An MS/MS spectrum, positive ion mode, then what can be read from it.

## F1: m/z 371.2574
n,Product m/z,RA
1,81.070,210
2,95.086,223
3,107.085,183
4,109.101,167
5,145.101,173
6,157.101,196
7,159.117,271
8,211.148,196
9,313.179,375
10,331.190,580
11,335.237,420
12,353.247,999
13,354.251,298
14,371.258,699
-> The ion is C24H35O3+. RT 241 s.
Peak assignments: 81.070: C6H9+; 95.086: C7H11+; 107.085: C8H11+; 109.101: C8H13+; 145.101: C11H13+; 157.101: C12H13+; 159.117: C12H15+; 211.148: C16H19+; 313.179: C20H25O3+; 335.237: C24H31O+; 353.247: C24H33O2+; 371.258: C24H35O3+ precursor

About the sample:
Organism or sample type: Rattus norvegicus
Acquired on: Q Exactive
Preparation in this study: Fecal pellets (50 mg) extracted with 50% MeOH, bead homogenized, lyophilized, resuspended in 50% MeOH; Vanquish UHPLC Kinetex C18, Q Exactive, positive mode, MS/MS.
Sample metadata: material: feces
Study: ONR RatStudy
Repository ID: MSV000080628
